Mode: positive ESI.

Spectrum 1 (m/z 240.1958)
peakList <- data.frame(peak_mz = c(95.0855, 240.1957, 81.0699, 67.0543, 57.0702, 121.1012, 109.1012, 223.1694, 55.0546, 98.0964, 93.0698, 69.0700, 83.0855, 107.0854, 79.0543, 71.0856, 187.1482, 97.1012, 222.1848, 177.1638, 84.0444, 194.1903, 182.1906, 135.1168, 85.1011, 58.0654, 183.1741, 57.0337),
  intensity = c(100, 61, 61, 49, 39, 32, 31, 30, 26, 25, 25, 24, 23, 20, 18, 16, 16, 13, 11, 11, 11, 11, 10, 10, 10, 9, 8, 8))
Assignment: Ion formula C14H26NO2+; adduct and structure open. Retention time: 163 s.
Peak assignments: 240.1957 C14H26NO2+ precursor | 223.1694 C14H23O2+ | 222.1848 C14H24NO+ | 194.1903 C13H24N+ | 187.1482 C14H19+ | 183.1741 C12H23O+ | 182.1906 C12H24N+ | 177.1638 C13H21+ | 135.1168 C10H15+ | 121.1012 C9H13+ | 109.1012 C8H13+ | 107.0854 C8H11+ | 97.1012 C7H13+ | 95.0855 C7H11+ | 93.0698 C7H9+ | 85.1011 C6H13+ | 83.0855 C6H11+ | 81.0699 C6H9+ | 79.0543 C6H7+ | 71.0856 C5H11+ | 69.0700 C5H9+ | 67.0543 C5H7+ | 57.0702 C4H9+ | 57.0337 C3H5O+ | 55.0546 C4H7+

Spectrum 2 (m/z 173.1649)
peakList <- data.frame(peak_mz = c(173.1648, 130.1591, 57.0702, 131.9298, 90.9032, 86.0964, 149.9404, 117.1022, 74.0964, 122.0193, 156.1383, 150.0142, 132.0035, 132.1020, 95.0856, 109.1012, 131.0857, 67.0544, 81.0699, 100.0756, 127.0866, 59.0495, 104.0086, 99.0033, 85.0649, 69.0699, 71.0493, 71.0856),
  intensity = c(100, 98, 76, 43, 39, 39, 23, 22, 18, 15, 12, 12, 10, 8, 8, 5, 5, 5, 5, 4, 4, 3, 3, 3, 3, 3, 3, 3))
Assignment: C9H21N2O+; most likely C9H20N2O as [M+H]+. No structure assigned. Retention time: 158 s.
Chance of each structure for C9H20N2O [M+H]+: 1,1-dibutylurea, CCCCN(CCCC)C(N)=O, p=0.19 | something else, p=0.81
Peak assignments: 173.1648 C9H21N2O+ precursor | 156.1383 C9H18NO+ | 130.1591 C8H20N+ | 117.1022 C5H13N2O+ | 109.1012 C8H13+ | 100.0756 C5H10NO+ | 95.0856 C7H11+ | 86.0964 C5H12N+ | 81.0699 C6H9+ | 74.0964 C4H12N+ | 67.0544 C5H7+ | 57.0702 C4H9+

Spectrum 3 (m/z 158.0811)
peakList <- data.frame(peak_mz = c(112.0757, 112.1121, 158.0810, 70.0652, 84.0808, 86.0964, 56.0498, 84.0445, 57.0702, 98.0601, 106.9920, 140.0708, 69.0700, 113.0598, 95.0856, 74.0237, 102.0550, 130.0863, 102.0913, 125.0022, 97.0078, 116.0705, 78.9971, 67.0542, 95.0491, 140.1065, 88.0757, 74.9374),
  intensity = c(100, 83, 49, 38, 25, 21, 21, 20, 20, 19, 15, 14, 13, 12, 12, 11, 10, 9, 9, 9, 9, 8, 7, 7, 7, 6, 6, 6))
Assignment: Ion formula C7H12NO3+; adduct and structure open. Retention time: 157 s.
Peak assignments: 158.0810 C7H12NO3+ precursor | 140.0708 C7H10NO2+ | 130.0863 C6H12NO2+ | 116.0705 C5H10NO2+ | 113.0598 C6H9O2+ | 112.0757 C6H10NO+ | 102.0913 C5H12NO+ | 102.0550 C4H8NO2+ | 98.0601 C5H8NO+ | 95.0491 C6H7O+ | 88.0757 C4H10NO+ | 86.0964 C5H12N+ | 84.0808 C5H10N+ | 84.0445 C4H6NO+ | 74.0237 C2H4NO2+ | 70.0652 C4H8N+ | 69.0700 C5H9+ | 67.0542 C5H7+ | 57.0702 C4H9+ | 56.0498 C3H6N+

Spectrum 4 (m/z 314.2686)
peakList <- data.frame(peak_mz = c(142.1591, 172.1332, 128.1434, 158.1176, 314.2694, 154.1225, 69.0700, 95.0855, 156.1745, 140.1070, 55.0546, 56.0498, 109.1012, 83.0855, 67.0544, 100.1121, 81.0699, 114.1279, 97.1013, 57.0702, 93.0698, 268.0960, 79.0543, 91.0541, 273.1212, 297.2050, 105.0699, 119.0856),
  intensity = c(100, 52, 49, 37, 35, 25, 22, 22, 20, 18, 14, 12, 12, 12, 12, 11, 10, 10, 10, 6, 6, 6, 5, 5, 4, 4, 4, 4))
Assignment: Ion formula C18H36NO3+; adduct and structure open. Retention time: 156 s.
Peak assignments: 314.2694 C18H36NO3+ precursor | 172.1332 C9H18NO2+ | 158.1176 C8H16NO2+ | 156.1745 C10H22N+ | 154.1225 C9H16NO+ | 142.1591 C9H20N+ | 140.1070 C8H14NO+ | 128.1434 C8H18N+ | 114.1279 C7H16N+ | 109.1012 C8H13+ | 105.0699 C8H9+ | 100.1121 C6H14N+ | 97.1013 C7H13+ | 95.0855 C7H11+ | 93.0698 C7H9+ | 91.0541 C7H7+ | 83.0855 C6H11+ | 81.0699 C6H9+ | 79.0543 C6H7+ | 69.0700 C5H9+ | 67.0544 C5H7+ | 57.0702 C4H9+ | 56.0498 C3H6N+ | 55.0546 C4H7+

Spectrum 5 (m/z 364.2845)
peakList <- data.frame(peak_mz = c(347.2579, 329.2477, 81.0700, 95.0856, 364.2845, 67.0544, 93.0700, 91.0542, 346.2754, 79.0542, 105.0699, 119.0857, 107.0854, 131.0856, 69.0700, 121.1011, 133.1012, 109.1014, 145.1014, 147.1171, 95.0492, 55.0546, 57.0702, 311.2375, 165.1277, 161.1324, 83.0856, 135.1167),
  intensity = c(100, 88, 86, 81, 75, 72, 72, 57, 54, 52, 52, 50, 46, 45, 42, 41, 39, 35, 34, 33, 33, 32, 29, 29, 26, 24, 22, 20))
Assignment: Ion formula C22H38NO3+; adduct and structure open. Retention time: 165 s.
Peak assignments: 364.2845 C22H38NO3+ precursor | 347.2579 C22H35O3+ | 329.2477 C22H33O2+ | 311.2375 C22H31O+ | 165.1277 C11H17O+ | 161.1324 C12H17+ | 147.1171 C11H15+ | 145.1014 C11H13+ | 135.1167 C10H15+ | 133.1012 C10H13+ | 131.0856 C10H11+ | 121.1011 C9H13+ | 119.0857 C9H11+ | 109.1014 C8H13+ | 107.0854 C8H11+ | 105.0699 C8H9+ | 95.0856 C7H11+ | 95.0492 C6H7O+ | 93.0700 C7H9+ | 91.0542 C7H7+ | 83.0856 C6H11+ | 81.0700 C6H9+ | 79.0542 C6H7+ | 69.0700 C5H9+ | 67.0544 C5H7+ | 57.0702 C4H9+ | 55.0546 C4H7+

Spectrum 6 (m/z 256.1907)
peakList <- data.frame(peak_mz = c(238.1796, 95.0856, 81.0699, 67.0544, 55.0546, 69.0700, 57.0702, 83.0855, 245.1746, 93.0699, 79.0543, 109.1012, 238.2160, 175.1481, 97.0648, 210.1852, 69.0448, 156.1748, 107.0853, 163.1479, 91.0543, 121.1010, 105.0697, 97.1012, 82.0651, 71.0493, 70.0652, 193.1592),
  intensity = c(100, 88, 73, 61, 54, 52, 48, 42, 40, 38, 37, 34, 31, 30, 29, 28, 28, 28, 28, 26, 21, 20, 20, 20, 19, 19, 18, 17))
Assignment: Ion formula C14H26NO3+; adduct and structure open. Retention time: 158 s.
Peak assignments: 238.1796 C14H24NO2+ | 210.1852 C13H24NO+ | 193.1592 C13H21O+ | 175.1481 C13H19+ | 163.1479 C12H19+ | 156.1748 C10H22N+ | 121.1010 C9H13+ | 109.1012 C8H13+ | 107.0853 C8H11+ | 105.0697 C8H9+ | 97.1012 C7H13+ | 97.0648 C6H9O+ | 95.0856 C7H11+ | 93.0699 C7H9+ | 91.0543 C7H7+ | 83.0855 C6H11+ | 82.0651 C5H8N+ | 81.0699 C6H9+ | 79.0543 C6H7+ | 71.0493 C4H7O+ | 70.0652 C4H8N+ | 69.0700 C5H9+ | 67.0544 C5H7+ | 57.0702 C4H9+ | 55.0546 C4H7+

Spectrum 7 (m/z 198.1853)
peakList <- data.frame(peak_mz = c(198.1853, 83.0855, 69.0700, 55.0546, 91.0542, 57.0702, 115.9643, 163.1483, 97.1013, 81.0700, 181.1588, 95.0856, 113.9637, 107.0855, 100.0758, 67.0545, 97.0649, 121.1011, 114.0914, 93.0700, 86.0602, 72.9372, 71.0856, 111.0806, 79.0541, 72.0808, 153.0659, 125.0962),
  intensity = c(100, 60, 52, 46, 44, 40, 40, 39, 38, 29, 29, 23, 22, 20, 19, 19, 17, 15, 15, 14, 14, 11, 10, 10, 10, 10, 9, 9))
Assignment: Ion formula C12H24NO+; adduct and structure open. Class: Fatty Acyls. Retention time: 161 s.
Chance of each structure for C12H25NO2 [M+H-H2O]+: 3-hydroxydodecanamide, CCCCCCCCCC(O)CC(N)=O, p=0.07 | CCCCCCC(O)CCCCC(N)=O (in silico), p=0.03 | something else, p=0.90
Peak assignments: 198.1853 C12H24NO+ precursor | 181.1588 C12H21O+ | 163.1483 C12H19+ | 125.0962 C8H13O+ | 121.1011 C9H13+ | 114.0914 C6H12NO+ | 111.0806 C7H11O+ | 107.0855 C8H11+ | 100.0758 C5H10NO+ | 97.1013 C7H13+ | 97.0649 C6H9O+ | 95.0856 C7H11+ | 93.0700 C7H9+ | 91.0542 C7H7+ | 86.0602 C4H8NO+ | 83.0855 C6H11+ | 81.0700 C6H9+ | 79.0541 C6H7+ | 72.0808 C4H10N+ | 71.0856 C5H11+ | 69.0700 C5H9+ | 67.0545 C5H7+ | 57.0702 C4H9+ | 55.0546 C4H7+

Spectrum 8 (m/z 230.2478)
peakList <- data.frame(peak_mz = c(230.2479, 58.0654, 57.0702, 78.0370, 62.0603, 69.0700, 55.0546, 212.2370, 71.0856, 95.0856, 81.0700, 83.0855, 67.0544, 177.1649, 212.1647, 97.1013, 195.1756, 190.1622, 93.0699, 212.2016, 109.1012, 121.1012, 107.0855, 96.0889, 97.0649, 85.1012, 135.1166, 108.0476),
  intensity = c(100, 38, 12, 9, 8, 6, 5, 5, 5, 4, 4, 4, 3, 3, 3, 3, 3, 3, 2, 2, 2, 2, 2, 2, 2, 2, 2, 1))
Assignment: C14H32NO+; most likely C14H31NO as [M+H]+. No structure assigned. Retention time: 164 s.
Chance of each structure for C14H31NO [M+H]+: N-ethyldodecan-1-amine oxide, CCCCCCCCCCCC[NH+]([O-])CC, p=0.14 | something else, p=0.86
Peak assignments: 230.2479 C14H32NO+ precursor | 212.2370 C14H30N+ | 109.1012 C8H13+ | 97.1013 C7H13+ | 95.0856 C7H11+ | 85.1012 C6H13+ | 83.0855 C6H11+ | 81.0700 C6H9+ | 71.0856 C5H11+ | 69.0700 C5H9+ | 67.0544 C5H7+ | 62.0603 C2H8NO+ | 58.0654 C3H8N+ | 57.0702 C4H9+ | 55.0546 C4H7+

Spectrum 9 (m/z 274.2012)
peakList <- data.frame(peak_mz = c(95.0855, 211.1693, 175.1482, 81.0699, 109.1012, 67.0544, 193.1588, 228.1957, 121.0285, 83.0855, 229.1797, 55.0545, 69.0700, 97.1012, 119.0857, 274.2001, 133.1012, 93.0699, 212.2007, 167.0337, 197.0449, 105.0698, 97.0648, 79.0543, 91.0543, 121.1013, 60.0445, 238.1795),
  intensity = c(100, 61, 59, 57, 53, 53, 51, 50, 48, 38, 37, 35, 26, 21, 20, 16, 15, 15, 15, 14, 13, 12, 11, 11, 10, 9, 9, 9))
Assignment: Ion formula C14H28NO4+; adduct and structure open. Retention time: 156 s.
Peak assignments: 274.2001 C14H28NO4+ precursor | 238.1795 C14H24NO2+ | 229.1797 C13H25O3+ | 228.1957 C13H26NO2+ | 212.2007 C13H26NO+ | 211.1693 C13H23O2+ | 193.1588 C13H21O+ | 175.1482 C13H19+ | 133.1012 C10H13+ | 121.1013 C9H13+ | 121.0285 C7H5O2+ | 119.0857 C9H11+ | 109.1012 C8H13+ | 105.0698 C8H9+ | 97.1012 C7H13+ | 97.0648 C6H9O+ | 95.0855 C7H11+ | 93.0699 C7H9+ | 91.0543 C7H7+ | 83.0855 C6H11+ | 81.0699 C6H9+ | 79.0543 C6H7+ | 69.0700 C5H9+ | 67.0544 C5H7+ | 55.0545 C4H7+

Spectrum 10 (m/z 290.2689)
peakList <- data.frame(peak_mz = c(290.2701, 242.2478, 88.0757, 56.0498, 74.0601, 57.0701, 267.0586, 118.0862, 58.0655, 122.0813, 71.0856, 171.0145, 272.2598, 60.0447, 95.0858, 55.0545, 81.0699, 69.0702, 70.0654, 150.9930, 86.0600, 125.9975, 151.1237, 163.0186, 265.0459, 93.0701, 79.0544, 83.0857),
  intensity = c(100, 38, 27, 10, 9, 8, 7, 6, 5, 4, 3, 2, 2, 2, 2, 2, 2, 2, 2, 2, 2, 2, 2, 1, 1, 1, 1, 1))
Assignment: Ion formula C16H36NO3+; adduct and structure open. Class: Organonitrogen compounds. Retention time: 162 s.
Peak assignments: 290.2701 C16H36NO3+ precursor | 242.2478 C15H32NO+ | 122.0813 C4H12NO3+ | 118.0862 C5H12NO2+ | 95.0858 C7H11+ | 88.0757 C4H10NO+ | 86.0600 C4H8NO+ | 81.0699 C6H9+ | 74.0601 C3H8NO+ | 71.0856 C5H11+ | 70.0654 C4H8N+ | 69.0702 C5H9+ | 60.0447 C2H6NO+ | 58.0655 C3H8N+ | 57.0701 C4H9+ | 56.0498 C3H6N+ | 55.0545 C4H7+

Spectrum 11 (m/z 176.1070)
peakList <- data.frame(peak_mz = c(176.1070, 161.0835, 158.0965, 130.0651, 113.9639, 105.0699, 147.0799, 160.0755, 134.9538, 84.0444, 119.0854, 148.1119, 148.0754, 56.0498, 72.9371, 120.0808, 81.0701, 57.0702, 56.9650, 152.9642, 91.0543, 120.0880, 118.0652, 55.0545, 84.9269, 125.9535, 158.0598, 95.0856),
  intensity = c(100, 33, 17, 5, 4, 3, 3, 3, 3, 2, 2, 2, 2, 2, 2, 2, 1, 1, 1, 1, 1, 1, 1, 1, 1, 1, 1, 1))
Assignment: C11H14NO+; most likely C11H13NO as [M+H]+. No structure assigned. Retention time: 159 s.
Chance of each structure for C11H13NO [M+H]+: P-Dimethylaminocinnamaldehyde, CN(C)c1ccc(C=CC=O)cc1, p=0.14 | something else, p=0.86
Peak assignments: 176.1070 C11H14NO+ precursor | 161.0835 C10H11NO+• | 160.0755 C10H10NO+ | 158.0965 C11H12N+ | 148.1119 C10H14N+ | 148.0754 C9H10NO+ | 147.0799 C10H11O+ | 130.0651 C9H8N+ | 120.0808 C8H10N+ | 119.0854 C9H11+ | 105.0699 C8H9+ | 91.0543 C7H7+ | 84.0444 C4H6NO+ | 81.0701 C6H9+ | 57.0702 C4H9+ | 56.0498 C3H6N+

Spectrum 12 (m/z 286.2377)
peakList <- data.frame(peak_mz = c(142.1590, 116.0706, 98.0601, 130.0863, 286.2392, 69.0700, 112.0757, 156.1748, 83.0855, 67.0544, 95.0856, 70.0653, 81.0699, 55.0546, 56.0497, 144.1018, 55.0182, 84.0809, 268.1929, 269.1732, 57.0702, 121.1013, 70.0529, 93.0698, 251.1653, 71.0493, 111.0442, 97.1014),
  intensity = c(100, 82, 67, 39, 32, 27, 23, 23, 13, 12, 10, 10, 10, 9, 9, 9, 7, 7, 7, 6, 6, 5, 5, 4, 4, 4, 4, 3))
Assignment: Tentative composition C16H32NO3+. Retention time: 156 s.
Peak assignments: 286.2392 C16H32NO3+ precursor | 156.1748 C10H22N+ | 144.1018 C7H14NO2+ | 142.1590 C9H20N+ | 130.0863 C6H12NO2+ | 121.1013 C9H13+ | 116.0706 C5H10NO2+ | 112.0757 C6H10NO+ | 98.0601 C5H8NO+ | 95.0856 C7H11+ | 93.0698 C7H9+ | 84.0809 C5H10N+ | 83.0855 C6H11+ | 81.0699 C6H9+ | 70.0653 C4H8N+ | 69.0700 C5H9+ | 67.0544 C5H7+ | 57.0702 C4H9+ | 56.0497 C3H6N+ | 55.0546 C4H7+ | 55.0182 C3H3O+

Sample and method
Mass spectrometer: Q Exactive
Sample metadata: run type: blank; method: C8 reverse phase, positive mode, Q Exactive ddMS2
Dataset: Mice GIMap Small-Intestine Positive
MassIVE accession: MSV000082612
